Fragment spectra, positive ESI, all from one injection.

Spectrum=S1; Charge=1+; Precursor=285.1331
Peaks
- 66.9260 (8)
- 101.0598 (13) = C5H9O2+
- 107.0492 (14) = C7H7O+
- 141.1122 (9)
- 202.0656 (14)
- 267.1227 (100) = C14H19O5+ loss of H2O
Assignment: Likely formula C14H20O6 ([M+H]+, ion C14H21O6+). Likely class: Fatty Acyls. Observed at 171 s. Energy setting: 23.
Candidates for C14H20O6 [M+H]+, with the chance of each: O=C(CCc1ccc(O)cc1)OCC(CO)(CO)CO (in silico) 21% | not listed 79%

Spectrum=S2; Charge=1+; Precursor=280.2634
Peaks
- 65.9648 (8)
- 81.0736 (8)
- 122.9047 (8)
- 124.1414 (10)
- 202.0657 (11)
- 245.2268 (24) = C18H29+ loss of H2O + NH3
- 263.2374 (40) = C18H31O+ loss of NH3
- 280.2633 (100) = precursor
Assignment: Composition C18H34NO+; not identified further. Observed at 171 s. Energy setting: 23.

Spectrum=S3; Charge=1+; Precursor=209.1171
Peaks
- 83.0853 (8) = C6H11+
- 95.0854 (26) = C7H11+
- 109.1011 (15) = C8H13+
- 125.0958 (21) = C8H13O+ loss of C4H4O2
- 135.0803 (89) = C9H11O+ loss of C3H6O2
- 135.1167 (27) = C10H15+ loss of C2H2O3
- 139.1119 (10) = C9H15O+ loss of C3H2O2
- 151.1480 (12)
- 153.1273 (41) = C10H17O+ loss of C2O2
- 167.1428 (7)
- 191.1794 (17)
- 209.1170 (100) = precursor
Assignment: Composition C12H17O3+; not identified further. Observed at 171 s. Energy setting: 23.

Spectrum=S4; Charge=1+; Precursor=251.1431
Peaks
- 105.0698 (16) = C8H9+
- 107.1315 (6)
- 131.0855 (45) = C10H11+
- 133.0647 (10) = C9H9O+
- 135.0804 (17) = C9H11O+
- 216.8189 (5)
- 233.1323 (16) = C18H17+ loss of H2O
- 233.1899 (7)
- 251.1430 (100) = precursor
Assignment: Composition C18H19O+; not identified further. Observed at 178 s. Energy setting: 23.

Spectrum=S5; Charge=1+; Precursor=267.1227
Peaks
- 71.0491 (3) = C4H7O+
- 72.0881 (1)
- 74.0544 (1)
- 83.0491 (6) = C5H7O+
- 101.0596 (4) = C5H9O2+
- 107.0491 (14) = C7H7O+
- 117.1021 (1)
- 159.0804 (2) = C11H11O+
- 215.2020 (1)
- 251.3114 (1)
- 267.1226 (100) = precursor
Assignment: Composition C14H19O5+; not identified further. Observed at 181 s. Energy setting: 23.

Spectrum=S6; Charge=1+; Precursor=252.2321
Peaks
- 59.0279 (10)
- 95.0854 (14) = C7H11+
- 172.2158 (11)
- 184.9008 (11)
- 188.8997 (10)
- 217.1954 (32) = C16H25+ loss of H2O + NH3
- 235.2060 (32) = C16H27O+ loss of NH3
- 252.2318 (100) = precursor
Assignment: Composition C16H30NO+; not identified further. Observed at 181 s. Energy setting: 23.

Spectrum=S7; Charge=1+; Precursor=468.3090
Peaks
- 51.9600 (9)
- 56.9016 (10)
- 104.1073 (14) = C5H14NO+
- 184.0734 (100) = C5H15NO4P+
- 190.1104 (9)
- 204.0007 (10)
- 220.0281 (10)
- 245.2265 (28) = C18H29+
- 247.7810 (9)
- 263.2378 (33)
- 277.9907 (10)
- 280.2635 (54) = C18H34NO+
- 298.2747 (15) = C18H36NO2+
- 375.3774 (9)
- 403.4490 (10)
- 468.3072 (55) = precursor
Assignment: Composition C22H47NO7P+; not identified further. Likely class: Glycerophospholipids. Observed at 182 s. Energy setting: 23.

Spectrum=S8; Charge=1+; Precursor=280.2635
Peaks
- 83.0456 (7)
- 95.0858 (9) = C7H11+
- 157.8614 (7)
- 245.2266 (16) = C18H29+ loss of H2O + NH3
- 263.2366 (18) = C18H31O+ loss of NH3
- 280.2632 (100) = precursor
Assignment: Composition C18H34NO+; not identified further. Observed at 182 s. Energy setting: 23.

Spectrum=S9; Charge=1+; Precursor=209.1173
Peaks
- 67.9556 (6)
- 95.0856 (10) = C7H11+
- 107.8810 (5)
- 109.1015 (5) = C8H13+
- 125.0961 (10) = C8H13O+ loss of C4H4O2
- 131.0493 (7) = C9H7O+ loss of C3H10O2
- 135.0804 (74) = C9H11O+ loss of C3H6O2
- 135.1170 (6) = C10H15+ loss of C2H2O3
- 149.0234 (7)
- 151.1478 (7)
- 153.1272 (12) = C10H17O+ loss of C2O2
- 167.8050 (5)
- 174.1594 (5)
- 209.1170 (100) = precursor
Assignment: Composition C12H17O3+; not identified further. Observed at 182 s. Energy setting: 23.

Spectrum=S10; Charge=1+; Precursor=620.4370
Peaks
- 89.0598 (59) = C4H9O2+
- 93.0162 (24)
- 133.0861 (100) = C6H13O3+
- 146.0487 (26)
- 177.1123 (50) = C8H17O4+
- 184.0734 (40) = C9H12O4+•
- 277.2159 (54) = C18H29O2+
- 321.2431 (33) = C20H33O3+
- 344.1139 (24)
- 603.4091 (86) = C32H59O10+ loss of NH3
- 620.4367 (79) = precursor
Assignment: Level 4: C32H58O10 | [M+NH4]+. Observed at 188 s. Energy setting: 23.

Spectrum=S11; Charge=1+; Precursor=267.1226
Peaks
- 71.0491 (3) = C4H7O+
- 77.9601 (2)
- 83.0491 (6) = C5H7O+
- 84.0769 (1)
- 101.0597 (4) = C5H9O2+
- 107.0492 (15) = C7H7O+
- 149.0600 (2) = C9H9O2+
- 161.0807 (3) = C7H13O4+
- 267.1226 (100) = precursor
Assignment: Composition C14H19O5+; not identified further. Observed at 192 s. Energy setting: 23.

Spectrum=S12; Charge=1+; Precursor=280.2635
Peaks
- 97.0772 (5)
- 139.0300 (5)
- 245.2266 (17) = C18H29+ loss of H2O + NH3
- 263.2375 (32) = C18H31O+ loss of NH3
- 280.2635 (100) = precursor
Assignment: Composition C18H34NO+; not identified further. Observed at 193 s. Energy setting: 23.

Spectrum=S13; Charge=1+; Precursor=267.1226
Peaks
- 83.0492 (5) = C5H7O+
- 101.0596 (6) = C5H9O2+
- 107.0492 (11) = C7H7O+
- 159.0799 (2) = C11H11O+
- 193.7676 (2)
- 267.1227 (100) = precursor
Assignment: Composition C14H19O5+; not identified further. Observed at 202 s. Energy setting: 23.

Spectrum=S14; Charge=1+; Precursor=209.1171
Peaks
- 96.8841 (4)
- 119.0678 (5)
- 125.0961 (6) = C8H13O+ loss of C4H4O2
- 135.0804 (74) = C9H11O+ loss of C3H6O2
- 138.1774 (4)
- 149.0231 (8)
- 153.1273 (6) = C10H17O+ loss of C2O2
- 206.0153 (4)
- 209.1172 (100) = precursor
Assignment: Composition C12H17O3+; not identified further. Observed at 203 s. Energy setting: 23.

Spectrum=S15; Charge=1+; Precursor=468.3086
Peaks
- 90.0685 (7)
- 92.1050 (9)
- 104.1069 (59) = C5H14NO+
- 180.9882 (7)
- 184.0734 (99) = C5H15NO4P+
- 233.1654 (8)
- 245.2271 (11) = C18H29+
- 263.2370 (15)
- 280.2632 (40) = C18H34NO+
- 298.2743 (12) = C18H36NO2+
- 450.2986 (20) = C22H45NO6P+ loss of H2O
- 468.3079 (100) = precursor
Assignment: LPC 14:0, C22H46NO7P, [M+H]+; lysophosphatidylcholine by its class-specific fragments. Observed at 203 s. Energy setting: 23.

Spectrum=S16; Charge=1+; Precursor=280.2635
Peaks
- 56.9514 (4)
- 95.0857 (4) = C7H11+
- 102.9378 (3)
- 142.1224 (4) = C8H16NO+
- 149.1321 (4) = C11H17+
- 164.8980 (4)
- 165.1637 (6) = C12H21+
- 202.0655 (7)
- 245.2263 (23) = C18H29+ loss of H2O + NH3
- 248.0122 (4)
- 263.2368 (32) = C18H31O+ loss of NH3
- 280.2634 (100) = precursor
Assignment: Composition C18H34NO+; not identified further. Observed at 204 s. Energy setting: 23.

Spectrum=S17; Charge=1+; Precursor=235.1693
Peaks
- 95.0857 (1) = C7H11+
- 179.1065 (2) = C11H15O2+ loss of C4H8
- 217.1948 (2)
- 235.1691 (100) = precursor
Assignment: Composition C15H23O2+; not identified further. Observed at 210 s. Energy setting: 23.

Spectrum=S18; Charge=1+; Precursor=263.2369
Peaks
- 56.9383 (3)
- 81.0700 (6) = C6H9+
- 109.1013 (5) = C8H13+
- 245.2264 (20) = C18H29+ loss of H2O
- 263.2369 (100) = precursor
Assignment: Composition C18H31O+; not identified further. Observed at 211 s. Energy setting: 23.

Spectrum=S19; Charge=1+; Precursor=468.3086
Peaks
- 104.1070 (50) = C5H14NO+
- 113.9364 (9)
- 156.8364 (7)
- 161.9903 (7)
- 184.0735 (100) = C5H15NO4P+
- 237.7953 (6)
- 263.2371 (18)
- 280.2635 (30) = C18H34NO+
- 285.1965 (7)
- 298.2738 (14) = C18H36NO2+
- 450.2970 (17) = C22H45NO6P+ loss of H2O
- 468.3075 (100) = precursor
Assignment: lysophosphatidylcholine; LPC 14:0; C22H46NO7P; [M+H]+. Observed at 214 s. Energy setting: 23.

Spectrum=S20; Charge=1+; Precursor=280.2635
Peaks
- 57.0104 (3)
- 83.0856 (4) = C6H11+
- 84.0979 (3)
- 95.0856 (7) = C7H11+
- 103.0150 (3)
- 109.1012 (4) = C8H13+
- 137.1326 (4) = C10H17+
- 142.1224 (4) = C8H16NO+
- 162.8419 (3)
- 163.1480 (4) = C12H19+
- 165.1642 (3) = C12H21+
- 184.1697 (5) = C11H22NO+ loss of C7H12
- 209.9773 (3)
- 245.2263 (30) = C18H29+ loss of H2O + NH3
- 263.2372 (42) = C18H31O+ loss of NH3
- 280.2633 (100) = precursor
Assignment: Composition C18H34NO+; not identified further. Likely class: Fatty Acyls. Observed at 214 s. Energy setting: 23.

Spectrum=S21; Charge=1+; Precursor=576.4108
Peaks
- 62.0649 (13)
- 89.0073 (16)
- 89.0597 (33) = C4H9O2+
- 96.9081 (15)
- 124.1116 (15)
- 125.0875 (14)
- 133.0858 (41) = C6H13O3+
- 149.0233 (24) = C8H5O3+
- 175.0971 (16) = C8H15O4+
- 177.1118 (27) = C8H17O4+
- 193.0494 (34) = C10H9O4+
- 254.9086 (16)
- 277.2159 (33) = C18H29O2+
- 309.8456 (15)
- 433.4918 (14)
- 447.2583 (44) = C22H39O9+
- 559.3834 (100) = C30H55O9+ loss of NH3
- 576.4083 (40) = precursor
Assignment: Composition C30H58NO9+; not identified further. Observed at 223 s. Energy setting: 23.

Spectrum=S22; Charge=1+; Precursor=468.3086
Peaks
- 104.1070 (46) = C5H14NO+
- 126.8593 (9)
- 184.0732 (76) = C5H15NO4P+
- 233.1745 (8) = C12H25O4+
- 263.2369 (9)
- 280.2642 (19) = C18H34NO+
- 450.2982 (25) = C22H45NO6P+ loss of H2O
- 468.3090 (100) = precursor
Assignment: Lipid: LPC 14:0 (C22H46NO7P, [M+H]+). Observed at 224 s. Energy setting: 23.

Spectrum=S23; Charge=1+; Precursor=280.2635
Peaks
- 81.0699 (4) = C6H9+
- 95.0856 (4) = C7H11+
- 109.1010 (4) = C8H13+
- 114.0912 (3) = C6H12NO+
- 123.1167 (6) = C9H15+
- 128.1069 (3) = C7H14NO+
- 133.1011 (2) = C10H13+
- 135.1166 (3) = C10H15+
- 149.1324 (3) = C11H17+
- 163.1486 (2) = C12H19+
- 165.1640 (3) = C12H21+
- 175.1481 (2)
- 179.1791 (4) = C13H23+
- 184.1702 (2) = C11H22NO+ loss of C7H12
- 221.2258 (3) = C16H29+ loss of C2H5NO
- 245.2263 (26) = C18H29+ loss of H2O + NH3
- 263.2369 (41) = C18H31O+ loss of NH3
- 280.2635 (100) = precursor
Assignment: Composition C18H34NO+; not identified further. Observed at 225 s. Energy setting: 23.

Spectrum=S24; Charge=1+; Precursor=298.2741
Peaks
- 62.9036 (27)
- 109.1010 (27) = C8H13+
- 195.1736 (37) = C13H23O+
- 281.2480 (55) = C18H33O2+ loss of NH3
- 298.2737 (100) = precursor
Assignment: Composition C18H36NO2+; not identified further. Observed at 227 s. Energy setting: 23.

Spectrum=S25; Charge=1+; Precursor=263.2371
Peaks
- 81.0698 (5) = C6H9+
- 95.0854 (7) = C7H11+
- 109.1013 (3) = C8H13+
- 123.1168 (3) = C9H15+
- 165.1633 (2) = C12H21+ loss of C6H10O
- 194.9361 (3)
- 242.9080 (2)
- 245.2260 (15) = C18H29+ loss of H2O
- 263.2370 (100) = precursor
Assignment: Composition C18H31O+; not identified further. Observed at 232 s. Energy setting: 23.

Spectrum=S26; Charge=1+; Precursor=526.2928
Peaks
- 90.8624 (16)
- 110.0225 (20)
- 263.8669 (19)
- 329.9125 (20)
- 385.2745 (100) = C25H37O3+
- 503.3882 (23)
Assignment: LPE 22:6, C27H44NO7P, [M+H]+; lysophosphatidylethanolamine by its class-specific fragments. Observed at 233 s. Energy setting: 23.

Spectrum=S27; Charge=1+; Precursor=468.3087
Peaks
- 65.0238 (10) = CH5O3+
- 68.8888 (10)
- 72.9436 (10)
- 104.1069 (41) = C5H14NO+
- 132.8282 (11)
- 184.0730 (67) = C5H15NO4P+
- 192.1241 (12)
- 215.1883 (12)
- 263.2336 (12)
- 283.2095 (11)
- 450.2971 (21) = C22H45NO6P+ loss of H2O
- 468.3083 (100) = precursor
Assignment: [M+H]+ of LPC 14:0, C22H46NO7P (rule-based lipid annotation). Branching and the place of the chain on the backbone are not determined. Observed at 235 s. Energy setting: 23.

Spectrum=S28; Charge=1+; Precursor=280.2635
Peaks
- 81.0700 (3) = C6H9+
- 83.0855 (2) = C6H11+
- 95.0857 (5) = C7H11+
- 109.1011 (3) = C8H13+
- 114.0913 (2) = C6H12NO+
- 121.1010 (2) = C9H13+
- 123.1170 (4) = C9H15+
- 133.1013 (3) = C10H13+
- 147.1165 (2) = C11H15+
- 149.1317 (2) = C11H17+
- 151.1480 (2) = C11H19+
- 161.1324 (3)
- 165.1634 (3) = C12H21+
- 179.1796 (3) = C13H23+
- 184.1692 (2) = C11H22NO+ loss of C7H12
- 245.2266 (20) = C18H29+ loss of H2O + NH3
- 263.2369 (30) = C18H31O+ loss of NH3
- 280.2633 (100) = precursor
Assignment: Composition C18H34NO+; not identified further. Observed at 236 s. Energy setting: 23.

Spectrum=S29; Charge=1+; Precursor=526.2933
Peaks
- 88.9178 (9)
- 98.0217 (10)
- 113.9406 (10)
- 202.0658 (17) = C15H8N+
- 266.2808 (9)
- 303.7732 (10)
- 327.2018 (15)
- 345.6987 (10)
- 385.2747 (100)
- 393.0078 (10)
- 400.1671 (10)
Assignment: Level 3: LPE 22:6 | C27H44NO7P | [M+H]+. Observed at 244 s. Energy setting: 23.

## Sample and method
Species: Homo sapiens
MS platform: Thermo Orbitrap Exploris 240
Preparation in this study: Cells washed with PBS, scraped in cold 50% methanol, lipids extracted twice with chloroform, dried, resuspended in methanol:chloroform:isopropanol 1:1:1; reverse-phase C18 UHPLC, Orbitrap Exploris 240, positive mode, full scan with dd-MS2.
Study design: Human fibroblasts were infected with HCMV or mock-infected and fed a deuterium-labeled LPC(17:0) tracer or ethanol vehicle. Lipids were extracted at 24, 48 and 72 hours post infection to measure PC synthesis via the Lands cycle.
Time: 48 hours post infection
Strain: HFF-hTERT fibroblasts
Material: cultured fibroblast cells
Treatment: mock infection
Project: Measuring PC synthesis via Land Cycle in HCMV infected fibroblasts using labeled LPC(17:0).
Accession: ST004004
